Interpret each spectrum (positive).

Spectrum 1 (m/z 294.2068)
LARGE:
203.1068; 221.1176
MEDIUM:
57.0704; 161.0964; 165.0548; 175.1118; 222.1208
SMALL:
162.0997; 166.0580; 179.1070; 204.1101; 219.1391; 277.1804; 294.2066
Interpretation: The ion is C17H28NO3+. Class: Benzene and substituted derivatives. Retention 319 s.
Fragment ions: m/z 294.2066 C17H28NO3+ precursor | m/z 221.1176 C13H17O3+ (C4H11N lost) | m/z 179.1070 C11H15O2+ | m/z 175.1118 C12H15O+ | m/z 165.0548 C9H9O3+ | m/z 161.0964 C11H13O+ | m/z 57.0704 C4H9+

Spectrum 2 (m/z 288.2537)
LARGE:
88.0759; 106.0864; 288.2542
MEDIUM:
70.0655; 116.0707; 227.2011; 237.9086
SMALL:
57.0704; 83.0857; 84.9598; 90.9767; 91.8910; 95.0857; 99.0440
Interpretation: Tentative: Lauryl diethanolamide (C16H33NO3, [M+H]+), CCCCCCCCCCCC(=O)N(CCO)CCO, or a close isomer. The spectrum does not place double bonds or branches. Retention 254 s.
Fragment ions: m/z 288.2542 C16H34NO3+ precursor | m/z 227.2011 C14H27O2+ (C2H7NO lost) | m/z 106.0864 C4H12NO2+ | m/z 95.0857 C7H11+ | m/z 88.0759 C4H10NO+ | m/z 83.0857 C6H11+ | m/z 70.0655 C4H8N+

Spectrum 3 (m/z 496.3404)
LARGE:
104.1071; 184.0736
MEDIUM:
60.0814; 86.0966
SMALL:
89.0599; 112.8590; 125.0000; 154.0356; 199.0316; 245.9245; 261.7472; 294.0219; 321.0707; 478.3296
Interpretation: LPC 16:0, C24H50NO7P, [M+H]+; lysophosphatidylcholine by its class-specific fragments. Retention 304 s.
Fragment ions: m/z 478.3296 C24H49NO6P+ (H2O lost) | m/z 184.0736 C5H15NO4P+ | m/z 125.0000 C2H6O4P+ | m/z 104.1071 C5H14NO+ | m/z 86.0966 C5H12N+ | m/z 60.0814 C3H10N+

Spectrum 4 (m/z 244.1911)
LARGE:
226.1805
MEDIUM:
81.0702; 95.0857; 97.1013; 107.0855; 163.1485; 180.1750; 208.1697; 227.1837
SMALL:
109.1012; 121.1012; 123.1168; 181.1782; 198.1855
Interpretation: C13H26NO3+; most likely C13H25NO3 as [M+H]+. No structure assigned. Class: Fatty Acyls. Retention 217 s.
Fragment ions: m/z 226.1805 C13H24NO2+ (H2O lost) | m/z 208.1697 C13H22NO+ (2 H2O lost) | m/z 198.1855 C12H24NO+ (CH2O2 lost) | m/z 180.1750 C12H22N+ (CH2O2 + H2O lost) | m/z 163.1485 C12H19+ (CH7NO3 lost) | m/z 123.1168 C9H15+ | m/z 121.1012 C9H13+ | m/z 109.1012 C8H13+ | m/z 107.0855 C8H11+ | m/z 97.1013 C7H13+ | m/z 95.0857 C7H11+ | m/z 81.0702 C6H9+
Possible structures for C13H25NO3 [M+H]+ (probability): 13-amino-13-oxotridecanoic acid, NC(=O)CCCCCCCCCCCC(=O)O (in silico) 21% | not listed 79%

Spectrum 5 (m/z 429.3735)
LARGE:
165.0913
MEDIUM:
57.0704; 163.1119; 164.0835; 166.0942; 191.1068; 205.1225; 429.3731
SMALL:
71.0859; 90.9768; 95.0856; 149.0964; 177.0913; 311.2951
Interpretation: The ion is C29H49O2+. Retention 340 s.
Fragment ions: m/z 429.3731 C29H49O2+ precursor | m/z 311.2951 C20H39O2+ | m/z 205.1225 C13H17O2+ | m/z 191.1068 C12H15O2+ | m/z 177.0913 C11H13O2+ | m/z 165.0913 C10H13O2+ | m/z 164.0835 C10H12O2+• | m/z 163.1119 C11H15O+ | m/z 149.0964 C10H13O+ | m/z 95.0856 C7H11+ | m/z 71.0859 C5H11+ | m/z 57.0704 C4H9+
Possible structures for C29H48O2 [M+H]+ (probability): Cc1c(C)c2c(c(C)c1O)CCC(C)(C=CCC(C)CCCC(C)CCCC(C)C)O2 26% | not listed 74%

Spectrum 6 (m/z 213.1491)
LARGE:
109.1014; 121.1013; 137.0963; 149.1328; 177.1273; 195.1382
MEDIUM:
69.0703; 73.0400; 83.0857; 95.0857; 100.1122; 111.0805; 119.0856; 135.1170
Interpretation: The ion is C12H21O3+. Retention 203 s.
Fragment ions: m/z 195.1382 C12H19O2+ (H2O lost) | m/z 177.1273 C12H17O+ (2 H2O lost) | m/z 149.1328 C11H17+ (CH2O2 + H2O lost) | m/z 137.0963 C9H13O+ (C3H8O2 lost) | m/z 135.1170 C10H15+ (C2H6O3 lost) | m/z 121.1013 C9H13+ (C3H8O3 lost) | m/z 119.0856 C9H11+ (C3H10O3 lost) | m/z 111.0805 C7H11O+ | m/z 109.1014 C8H13+ | m/z 95.0857 C7H11+ | m/z 83.0857 C6H11+ | m/z 69.0703 C5H9+

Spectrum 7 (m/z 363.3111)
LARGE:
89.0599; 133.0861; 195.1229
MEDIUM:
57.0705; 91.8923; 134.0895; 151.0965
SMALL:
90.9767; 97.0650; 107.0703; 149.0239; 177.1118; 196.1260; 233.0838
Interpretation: C20H43O5+; most likely C20H42O5 as [M+H]+. No structure assigned. Class: Organooxygen compounds. Retention 346 s.
Fragment ions: m/z 195.1229 C8H19O5+ | m/z 151.0965 C6H15O4+ | m/z 107.0703 C4H11O3+ | m/z 57.0705 C4H9+
Possible structures for C20H42O5 [M+H]+ (probability): 3,6,9,12-Tetraoxatetracosan-1-ol, CCCCCCCCCCCCOCCOCCOCCOCCO 30% | 2-[2-[2-[2-(3-methylundecoxy)ethoxy]ethoxy]ethoxy]ethanol, CCCCCCCCC(C)CCOCCOCCOCCOCCO 3% | 2-[2-[2-(2-dodecan-2-yloxyethoxy)ethoxy]ethoxy]ethanol, CCCCCCCCCCC(C)OCCOCCOCCOCCO 3% | not listed 64%

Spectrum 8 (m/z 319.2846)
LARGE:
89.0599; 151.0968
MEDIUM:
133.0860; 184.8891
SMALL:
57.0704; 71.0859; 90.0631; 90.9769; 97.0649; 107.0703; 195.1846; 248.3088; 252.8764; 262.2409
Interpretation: Level 3: C18H38O4 | [M+H]+ | Triethylene Glycol Monododecyl Ether or isomer | CCCCCCCCCCCCOCCOCCOCCO Branching and double-bond position are not determined by this spectrum. Retention 346 s.
Fragment ions: m/z 151.0968 C6H15O4+ | m/z 107.0703 C4H11O3+ | m/z 71.0859 C5H11+ | m/z 57.0704 C4H9+

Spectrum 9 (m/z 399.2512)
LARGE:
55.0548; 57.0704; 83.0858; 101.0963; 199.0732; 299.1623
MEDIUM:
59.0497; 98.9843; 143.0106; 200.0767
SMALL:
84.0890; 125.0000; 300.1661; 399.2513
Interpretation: [M+H]+ of C18H39O7P: Tri(butoxyethyl)phosphate, CCCCOCCOP(=O)(OCCOCCCC)OCCOCCCC. Retention 322 s.
Fragment ions: m/z 399.2513 C18H40O7P+ precursor | m/z 299.1623 C12H28O6P+ (*OP(=O)(OCCOCCCC)OCCOCCCC) | m/z 199.0732 C6H16O5P+ | m/z 143.0106 C2H8O5P+ | m/z 125.0000 C2H6O4P+ | m/z 101.0963 C6H13O+ (*CCOCCCC) | m/z 98.9843 H4O4P+ | m/z 83.0858 C6H11+ | m/z 59.0497 C3H7O+ | m/z 57.0704 C4H9+ (*CCCC) | m/z 55.0548 C4H7+
Possible structures for C18H39O7P [M+H]+ (probability): Tri(butoxyethyl)phosphate, CCCCOCCOP(=O)(OCCOCCCC)OCCOCCCC 97% | not listed 3%

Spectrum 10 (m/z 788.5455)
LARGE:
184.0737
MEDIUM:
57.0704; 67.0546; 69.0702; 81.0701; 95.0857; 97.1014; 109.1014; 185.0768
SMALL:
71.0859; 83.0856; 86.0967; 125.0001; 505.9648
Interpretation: C42H79NO10P+; most likely C42H78NO10P as [M+H]+. No structure assigned. Retention 271 s.
Fragment ions: m/z 184.0737 C5H15NO4P+ | m/z 125.0001 C2H6O4P+ | m/z 109.1014 C8H13+ | m/z 97.1014 C7H13+ | m/z 95.0857 C7H11+ | m/z 86.0967 C5H12N+ | m/z 83.0856 C6H11+ | m/z 81.0701 C6H9+ | m/z 71.0859 C5H11+ | m/z 69.0702 C5H9+ | m/z 67.0546 C5H7+ | m/z 57.0704 C4H9+

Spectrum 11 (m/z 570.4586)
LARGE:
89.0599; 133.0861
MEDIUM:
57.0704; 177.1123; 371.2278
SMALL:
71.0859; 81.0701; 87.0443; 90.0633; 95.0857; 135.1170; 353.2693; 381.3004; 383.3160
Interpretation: C29H64NO9+; most likely C29H60O9 as [M+NH4]+. No structure assigned. Class: Organooxygen compounds. Retention 356 s.
Fragment ions: m/z 371.2278 C16H35O9+ | m/z 177.1123 C8H17O4+ | m/z 135.1170 C10H15+ | m/z 133.0861 C6H13O3+ | m/z 95.0857 C7H11+ | m/z 89.0599 C4H9O2+ | m/z 81.0701 C6H9+ | m/z 71.0859 C5H11+ | m/z 57.0704 C4H9+
Possible structures for C29H60O9 [M+NH4]+ (probability): CCCCCCCCCCCC(C)OCCOCCOCCOCCOCCOCCOCCOCCO 26% | CCCCCCCCCCCCCOCCOCCOCCOCCOCCOCCOCCOCCO 14% | CCCCCCCCCCC(CC)OCCOCCOCCOCCOCCOCCOCCOCCO (in silico) 4% | CCCCCCC(CCCCCC)OCCOCCOCCOCCOCCOCCOCCOCCO (in silico) 3% | not listed 53%

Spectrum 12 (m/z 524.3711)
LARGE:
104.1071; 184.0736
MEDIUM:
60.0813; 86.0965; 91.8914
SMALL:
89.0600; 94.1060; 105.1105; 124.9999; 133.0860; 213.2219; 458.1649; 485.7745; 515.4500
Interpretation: LPC 18:0, C26H54NO7P, [M+H]+; lysophosphatidylcholine by its class-specific fragments. Retention 334 s.
Fragment ions: m/z 184.0736 C5H15NO4P+ | m/z 124.9999 C2H6O4P+ | m/z 104.1071 C5H14NO+ | m/z 86.0965 C5H12N+ | m/z 60.0813 C3H10N+

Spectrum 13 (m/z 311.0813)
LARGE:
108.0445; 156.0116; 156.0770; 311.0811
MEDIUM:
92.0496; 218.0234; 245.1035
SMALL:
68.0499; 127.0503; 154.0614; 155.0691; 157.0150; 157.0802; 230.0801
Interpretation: [M+H]+, C12H14N4O4S, c1cc(N)ccc1S(=O)(=O)Nc1cc(OC)nc(OC)n1, Sulfadimethoxine [level 2] Alternative with the same formula: Sulfadoxine (COc1ncnc(NS(=O)(=O)c2ccc(N)cc2)c1OC). Compound class: Benzenoids / Benzene and substituted derivatives. Retention 191 s.
Fragment ions: m/z 311.0811 C12H15N4O4S+ precursor | m/z 245.1035 C12H13N4O2+ (H2O2S lost) | m/z 218.0234 C6H8N3O4S+ (C6H7N lost) | m/z 156.0770 C6H10N3O2+ | m/z 156.0116 C6H6NO2S+ | m/z 154.0614 C6H8N3O2+ | m/z 127.0503 C5H7N2O2+ | m/z 108.0445 C6H6NO+ | m/z 92.0496 C6H6N+ | m/z 68.0499 C4H6N+

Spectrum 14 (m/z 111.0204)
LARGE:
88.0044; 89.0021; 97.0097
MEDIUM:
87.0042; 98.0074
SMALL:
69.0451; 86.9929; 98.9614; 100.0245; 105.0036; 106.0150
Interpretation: Unassigned. Retention 285 s.

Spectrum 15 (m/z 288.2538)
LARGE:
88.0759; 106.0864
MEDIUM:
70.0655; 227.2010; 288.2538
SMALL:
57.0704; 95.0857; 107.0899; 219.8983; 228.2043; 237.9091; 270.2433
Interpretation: [M+H]+ of Lauryl diethanolamide (C16H33NO3); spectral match. CCCCCCCCCCCC(=O)N(CCO)CCO Branching and double-bond position are not determined by this spectrum. Retention 276 s.
Fragment ions: m/z 288.2538 C16H34NO3+ precursor | m/z 270.2433 C16H32NO2+ (H2O lost) | m/z 227.2010 C14H27O2+ (C2H7NO lost) | m/z 106.0864 C4H12NO2+ | m/z 95.0857 C7H11+ | m/z 88.0759 C4H10NO+ | m/z 70.0655 C4H8N+ | m/z 57.0704 C4H9+

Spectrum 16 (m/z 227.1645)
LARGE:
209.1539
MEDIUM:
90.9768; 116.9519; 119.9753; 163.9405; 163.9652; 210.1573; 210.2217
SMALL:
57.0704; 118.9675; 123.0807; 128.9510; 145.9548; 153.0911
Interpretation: C13H23O3+; most likely C13H22O3 as [M+H]+. No structure assigned. Retention 214 s.
Fragment ions: m/z 209.1539 C13H21O2+ (H2O lost) | m/z 153.0911 C9H13O2+ (C4H10O lost) | m/z 123.0807 C8H11O+ | m/z 57.0704 C4H9+

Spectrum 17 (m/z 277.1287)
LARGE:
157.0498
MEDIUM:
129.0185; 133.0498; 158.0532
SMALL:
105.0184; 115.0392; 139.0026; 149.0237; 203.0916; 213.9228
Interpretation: Putatively Triethyl citrate (C12H20O7, [M+H]+): CCOC(=O)CC(O)(CC(=O)OCC)C(=O)OCC. Retention 207 s.
Fragment ions: m/z 203.0916 C9H15O5+ (C3H6O2 lost) | m/z 157.0498 C7H9O4+ | m/z 133.0498 C5H9O4+ | m/z 129.0185 C5H5O4+ | m/z 115.0392 C5H7O3+ | m/z 105.0184 C3H5O4+

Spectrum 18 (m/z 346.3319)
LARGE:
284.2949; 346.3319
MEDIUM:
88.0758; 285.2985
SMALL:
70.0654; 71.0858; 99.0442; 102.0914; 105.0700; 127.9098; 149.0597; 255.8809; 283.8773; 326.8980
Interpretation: The ion is C20H44NO3+. Retention 274 s.
Fragment ions: m/z 346.3319 C20H44NO3+ precursor | m/z 284.2949 C18H38NO+ (C2H6O2 lost) | m/z 105.0700 C8H9+ | m/z 102.0914 C5H12NO+ | m/z 99.0442 C5H7O2+ | m/z 88.0758 C4H10NO+ | m/z 71.0858 C5H11+ | m/z 70.0654 C4H8N+
Possible structures for C20H43NO3 [M+H]+ (probability): 2-[2-(2-hydroxyethoxy)ethyl-tetradecylamino]ethanol, CCCCCCCCCCCCCCN(CCO)CCOCCO 34% | not listed 66%

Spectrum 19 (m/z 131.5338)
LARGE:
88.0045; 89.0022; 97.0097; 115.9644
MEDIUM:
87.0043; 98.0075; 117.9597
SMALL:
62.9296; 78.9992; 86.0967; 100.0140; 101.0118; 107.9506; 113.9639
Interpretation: Not annotated. Retention 327 s.

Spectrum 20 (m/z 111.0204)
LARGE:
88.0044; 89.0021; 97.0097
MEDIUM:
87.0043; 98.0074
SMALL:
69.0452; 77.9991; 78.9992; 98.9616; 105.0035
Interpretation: No annotation. Retention 340 s.

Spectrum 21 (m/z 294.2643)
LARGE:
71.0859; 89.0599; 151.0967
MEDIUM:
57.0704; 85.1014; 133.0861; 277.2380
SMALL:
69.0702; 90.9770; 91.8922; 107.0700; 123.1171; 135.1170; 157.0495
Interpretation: C15H36NO4+; most likely C15H32O4 as [M+NH4]+. No structure assigned. Retention 290 s.
Fragment ions: m/z 277.2380 C15H33O4+ (NH3 lost) | m/z 151.0967 C6H15O4+ | m/z 135.1170 C10H15+ | m/z 123.1171 C9H15+ | m/z 107.0700 C4H11O3+ | m/z 85.1014 C6H13+ | m/z 71.0859 C5H11+ | m/z 69.0702 C5H9+ | m/z 57.0704 C4H9+
Possible structures for C15H32O4 [M+NH4]+ (probability): 2-[2-(2-nonoxyethoxy)ethoxy]ethanol, CCCCCCCCCOCCOCCOCCO 49% | 2-[2-[2-(7-methyloctoxy)ethoxy]ethoxy]ethanol, CC(C)CCCCCCOCCOCCOCCO 4% | 2-[2-[2-(6-methyloctoxy)ethoxy]ethoxy]ethanol, CCC(C)CCCCCOCCOCCOCCO 4% | not listed 43%

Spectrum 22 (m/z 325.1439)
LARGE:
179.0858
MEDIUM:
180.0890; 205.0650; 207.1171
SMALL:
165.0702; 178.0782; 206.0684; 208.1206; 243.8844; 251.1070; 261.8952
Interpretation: C20H21O4+; most likely C20H20O4 as [M+H]+. No structure assigned. Retention 314 s.
Fragment ions: m/z 251.1070 C17H15O2+ (C3H6O2 lost) | m/z 207.1171 C16H15+ | m/z 205.0650 C15H9O+ | m/z 179.0858 C14H11+ | m/z 165.0702 C13H9+
Possible structures for C20H20O4 [M+H]+ (probability): ethyl 9-(2-ethoxy-2-oxoethyl)fluorene-9-carboxylate, CCOC(=O)CC1(C(=O)OCC)c2ccccc2-c2ccccc21 30% | CCOC(=O)C1(C(=O)OCC)Cc2ccccc2-c2ccccc21 (in silico) 8% | diethyl 2-(9H-fluoren-9-yl)propanedioate, CCOC(=O)C(C(=O)OCC)C1c2ccccc2-c2ccccc21 7% | not listed 55%

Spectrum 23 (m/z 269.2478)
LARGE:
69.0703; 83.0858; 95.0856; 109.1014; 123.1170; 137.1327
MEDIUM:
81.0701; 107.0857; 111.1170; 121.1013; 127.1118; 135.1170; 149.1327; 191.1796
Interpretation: C17H33O2+; most likely C17H32O2 as [M+H]+. No structure assigned. Retention 329 s.
Fragment ions: m/z 191.1796 C14H23+ (C3H10O2 lost) | m/z 137.1327 C10H17+ | m/z 135.1170 C10H15+ | m/z 127.1118 C8H15O+ | m/z 123.1170 C9H15+ | m/z 121.1013 C9H13+ | m/z 111.1170 C8H15+ | m/z 109.1014 C8H13+ | m/z 107.0857 C8H11+ | m/z 95.0856 C7H11+ | m/z 83.0858 C6H11+ | m/z 81.0701 C6H9+ | m/z 69.0703 C5H9+
Possible structures for C17H32O2 [M+H]+ (probability): CC(O)CC1C(C)(O)CCC2C(C)(C)CCCC21C 16% | not listed 84%

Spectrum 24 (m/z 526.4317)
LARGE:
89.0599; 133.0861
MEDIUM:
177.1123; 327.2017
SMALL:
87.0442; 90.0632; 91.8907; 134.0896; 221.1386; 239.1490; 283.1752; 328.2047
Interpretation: C27H60NO8+; most likely C27H56O8 as [M+NH4]+. No structure assigned. Class: Organooxygen compounds. Retention 357 s.
Fragment ions: m/z 327.2017 C14H31O8+
Possible structures for C27H56O8 [M+NH4]+ (probability): CCCCCCCCCCCCCOCCOCCOCCOCCOCCOCCOCCO 19% | CCCCCCCCCCCC(C)OCCOCCOCCOCCOCCOCCOCCO (in silico) 10% | not listed 71%

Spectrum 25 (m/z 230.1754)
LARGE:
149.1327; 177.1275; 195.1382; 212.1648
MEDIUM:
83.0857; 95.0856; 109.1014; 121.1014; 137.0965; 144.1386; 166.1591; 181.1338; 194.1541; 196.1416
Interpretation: The ion is C12H24NO3+. Retention 201 s.
Fragment ions: m/z 212.1648 C12H22NO2+ (H2O lost) | m/z 195.1382 C12H19O2+ (H2O + NH3 lost) | m/z 194.1541 C12H20NO+ (2 H2O lost) | m/z 177.1275 C12H17O+ (2 H2O + NH3 lost) | m/z 166.1591 C11H20N+ (CH2O2 + H2O lost) | m/z 149.1327 C11H17+ (CH7NO3 lost) | m/z 144.1386 C8H18NO+ (C4H6O2 lost) | m/z 137.0965 C9H13O+ (C3H11NO2 lost) | m/z 121.1014 C9H13+ | m/z 109.1014 C8H13+ | m/z 95.0856 C7H11+ | m/z 83.0857 C6H11+

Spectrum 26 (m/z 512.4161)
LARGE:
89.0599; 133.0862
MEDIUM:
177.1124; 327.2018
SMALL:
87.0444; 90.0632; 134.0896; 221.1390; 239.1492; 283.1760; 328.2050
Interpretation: C26H58NO8+; most likely C26H54O8 as [M+NH4]+. No structure assigned. Retention 340 s.
Fragment ions: m/z 327.2018 C14H31O8+ | m/z 177.1124 C8H17O4+ | m/z 133.0862 C6H13O3+ | m/z 89.0599 C4H9O2+
Possible structures for C26H54O8 [M+NH4]+ (probability): Dodecylheptaglycol, CCCCCCCCCCCCOCCOCCOCCOCCOCCOCCOCCO 30% | CCCCCCCCCCC(C)OCCOCCOCCOCCOCCOCCOCCO (in silico) 5% | not listed 65%

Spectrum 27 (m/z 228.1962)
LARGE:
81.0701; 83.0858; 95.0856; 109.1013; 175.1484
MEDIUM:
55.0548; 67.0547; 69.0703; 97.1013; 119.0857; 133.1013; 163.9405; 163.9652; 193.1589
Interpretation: The ion is C13H26NO2+. Retention 239 s.
Fragment ions: m/z 193.1589 C13H21O+ (H2O + NH3 lost) | m/z 175.1484 C13H19+ (2 H2O + NH3 lost) | m/z 133.1013 C10H13+ (C3H13NO2 lost) | m/z 119.0857 C9H11+ | m/z 109.1013 C8H13+ | m/z 97.1013 C7H13+ | m/z 95.0856 C7H11+ | m/z 83.0858 C6H11+ | m/z 81.0701 C6H9+ | m/z 69.0703 C5H9+ | m/z 67.0547 C5H7+ | m/z 55.0548 C4H7+

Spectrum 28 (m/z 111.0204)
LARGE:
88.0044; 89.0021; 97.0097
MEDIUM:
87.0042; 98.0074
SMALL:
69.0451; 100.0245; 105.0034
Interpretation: Unknown. Retention 273 s.

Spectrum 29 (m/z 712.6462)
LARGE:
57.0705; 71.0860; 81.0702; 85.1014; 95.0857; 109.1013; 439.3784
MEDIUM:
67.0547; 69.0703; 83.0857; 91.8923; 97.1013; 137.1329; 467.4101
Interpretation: Level 3: TG 40:0 | C43H82O6 | [M+NH4]+. Retention 349 s.
Fragment ions: m/z 467.4101 C29H55O4+ | m/z 439.3784 C27H51O4+ | m/z 137.1329 C10H17+ | m/z 109.1013 C8H13+ | m/z 97.1013 C7H13+ | m/z 95.0857 C7H11+ | m/z 85.1014 C6H13+ | m/z 83.0857 C6H11+ | m/z 81.0702 C6H9+ | m/z 71.0860 C5H11+ | m/z 69.0703 C5H9+ | m/z 67.0547 C5H7+ | m/z 57.0705 C4H9+

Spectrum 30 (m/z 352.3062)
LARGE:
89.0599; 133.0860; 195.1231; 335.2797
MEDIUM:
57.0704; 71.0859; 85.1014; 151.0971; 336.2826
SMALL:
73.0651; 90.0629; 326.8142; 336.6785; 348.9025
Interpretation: C18H42NO5+; most likely C18H38O5 as [M+NH4]+. No structure assigned. Class: Organooxygen compounds. Retention 312 s.
Fragment ions: m/z 335.2797 C18H39O5+ (NH3 lost) | m/z 195.1231 C8H19O5+ | m/z 151.0971 C6H15O4+ | m/z 85.1014 C6H13+ | m/z 73.0651 C4H9O+ | m/z 71.0859 C5H11+ | m/z 57.0704 C4H9+
Possible structures for C18H38O5 [M+NH4]+ (probability): 2-[2-[2-(2-decoxyethoxy)ethoxy]ethoxy]ethanol, CCCCCCCCCCOCCOCCOCCOCCO 37% | 2-[2-[2-[2-(8-methylnonoxy)ethoxy]ethoxy]ethoxy]ethanol, CC(C)CCCCCCCOCCOCCOCCOCCO 5% | not listed 58%

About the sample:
Instrument: Q Exactive
Run type: blank
Method: C18 positive mode DDA Q Exactive
Dataset: Maternal Infant Mouse Antibiotics
